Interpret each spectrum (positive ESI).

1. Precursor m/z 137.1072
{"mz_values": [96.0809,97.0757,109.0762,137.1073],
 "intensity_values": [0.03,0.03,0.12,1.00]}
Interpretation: Composition C8H13N2+; not identified further. RT 694 s.
Annotated peaks: 96.0809 = C6H10N+ (C2H3N lost); 97.0757 = C5H9N2+ (C3H4 lost); 109.0762 = C6H9N2+ (C2H4 lost); 137.1073 = precursor
Structure candidates for C8H12N2 [M+H]+, most likely first: 2-ethyl-3,5-dimethylpyrazine, CCc1ncc(C)nc1C (0.23); 2,3,5,6-Tetramethylpyrazine, Cc1nc(C)c(C)nc1C (0.09); something else (0.68)

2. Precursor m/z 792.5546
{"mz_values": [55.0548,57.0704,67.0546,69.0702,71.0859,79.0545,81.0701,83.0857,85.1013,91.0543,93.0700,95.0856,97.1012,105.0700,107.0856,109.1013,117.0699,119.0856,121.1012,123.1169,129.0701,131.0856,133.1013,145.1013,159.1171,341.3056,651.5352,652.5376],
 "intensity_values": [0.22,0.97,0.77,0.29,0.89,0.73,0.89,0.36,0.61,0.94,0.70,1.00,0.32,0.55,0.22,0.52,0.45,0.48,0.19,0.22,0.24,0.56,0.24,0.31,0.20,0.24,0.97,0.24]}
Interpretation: Composition C45H79NO8P+; not identified further. RT 503 s.
Annotated peaks: 55.0548 = C4H7+; 57.0704 = C4H9+; 67.0546 = C5H7+; 69.0702 = C5H9+; 71.0859 = C5H11+; 79.0545 = C6H7+; 81.0701 = C6H9+; 83.0857 = C6H11+; 85.1013 = C6H13+; 91.0543 = C7H7+; 93.0700 = C7H9+; 95.0856 = C7H11+; 97.1012 = C7H13+; 105.0700 = C8H9+; 107.0856 = C8H11+; 109.1013 = C8H13+; 117.0699 = C9H9+; 119.0856 = C9H11+; 121.1012 = C9H13+; 123.1169 = C9H15+; 129.0701 = C10H9+; 131.0856 = C10H11+; 133.1013 = C10H13+; 145.1013 = C11H13+; 159.1171 = C12H15+; 341.3056 = C21H41O3+; 651.5352 = C43H71O4+

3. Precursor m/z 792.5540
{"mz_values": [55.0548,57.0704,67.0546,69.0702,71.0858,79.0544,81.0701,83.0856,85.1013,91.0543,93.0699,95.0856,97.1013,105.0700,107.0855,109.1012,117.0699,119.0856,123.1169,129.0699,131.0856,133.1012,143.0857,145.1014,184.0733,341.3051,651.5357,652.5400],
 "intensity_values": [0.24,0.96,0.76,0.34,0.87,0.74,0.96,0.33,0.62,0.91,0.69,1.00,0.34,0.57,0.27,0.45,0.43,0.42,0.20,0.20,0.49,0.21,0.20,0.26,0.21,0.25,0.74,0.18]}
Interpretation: Composition C45H79NO8P+; not identified further. Class: Glycerophospholipids. RT 534 s.
Annotated peaks: 55.0548 = C4H7+; 57.0704 = C4H9+; 67.0546 = C5H7+; 69.0702 = C5H9+; 71.0858 = C5H11+; 79.0544 = C6H7+; 81.0701 = C6H9+; 83.0856 = C6H11+; 85.1013 = C6H13+; 91.0543 = C7H7+; 93.0699 = C7H9+; 95.0856 = C7H11+; 97.1013 = C7H13+; 105.0700 = C8H9+; 107.0855 = C8H11+; 109.1012 = C8H13+; 117.0699 = C9H9+; 119.0856 = C9H11+; 123.1169 = C9H15+; 129.0699 = C10H9+; 131.0856 = C10H11+; 133.1012 = C10H13+; 143.0857 = C11H11+; 145.1014 = C11H13+; 184.0733 = C5H15NO4P+; 341.3051 = C21H41O3+; 651.5357 = C43H71O4+

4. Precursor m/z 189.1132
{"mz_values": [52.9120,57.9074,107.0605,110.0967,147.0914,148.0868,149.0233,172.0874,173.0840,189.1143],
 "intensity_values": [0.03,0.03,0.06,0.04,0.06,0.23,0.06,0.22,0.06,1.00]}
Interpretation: Composition C10H13N4+; not identified further. RT 537 s.
Annotated peaks: 107.0605 = C6H7N2+ (C4H6N2 lost); 147.0914 = C9H11N2+ (CH2N2 lost); 148.0868 = C8H10N3+ (C2H3N lost); 172.0874 = C10H10N3+ (NH3 lost); 189.1143 = precursor

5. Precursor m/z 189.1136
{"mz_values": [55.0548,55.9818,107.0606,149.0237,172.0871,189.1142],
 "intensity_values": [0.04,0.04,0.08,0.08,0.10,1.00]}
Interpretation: Likely formula C10H12N4 ([M+H]+, ion C10H13N4+). RT 568 s.
Annotated peaks: 55.0548 = C4H7+; 107.0606 = C6H7N2+ (C4H6N2 lost); 172.0871 = C10H10N3+ (NH3 lost); 189.1142 = precursor
Structure candidates for C10H12N4 [M+H]+, most likely first: 1-[4-(1,2,4-triazol-1-yl)phenyl]ethanamine, CC(N)c1ccc(-n2cncn2)cc1 (0.11); naphthalene-1,2,7,8-tetramine, Nc1ccc2ccc(N)c(N)c2c1N (0.05); 2-(1H-imidazol-2-yl)-1-pyridin-4-ylethanamine, NC(Cc1ncc[nH]1)c1ccncc1 (0.03); something else (0.81)

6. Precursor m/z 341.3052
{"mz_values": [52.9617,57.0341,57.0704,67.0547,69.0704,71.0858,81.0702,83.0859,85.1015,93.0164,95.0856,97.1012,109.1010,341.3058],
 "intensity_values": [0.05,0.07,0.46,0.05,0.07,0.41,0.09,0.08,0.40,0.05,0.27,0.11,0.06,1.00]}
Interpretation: Composition C21H41O3+; not identified further. RT 519 s.
Annotated peaks: 57.0341 = C3H5O+; 57.0704 = C4H9+; 67.0547 = C5H7+; 69.0704 = C5H9+; 71.0858 = C5H11+; 81.0702 = C6H9+; 83.0859 = C6H11+; 85.1015 = C6H13+; 95.0856 = C7H11+; 97.1012 = C7H13+; 109.1010 = C8H13+; 341.3058 = precursor

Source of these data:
Organism or sample type: Mus musculus
Acquired on: Q Exactive
Preparation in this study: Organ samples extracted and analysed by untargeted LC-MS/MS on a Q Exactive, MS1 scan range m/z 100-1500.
This injection: sex: female; material: brain
Title: ABX 3D Mouse Plates 22-28
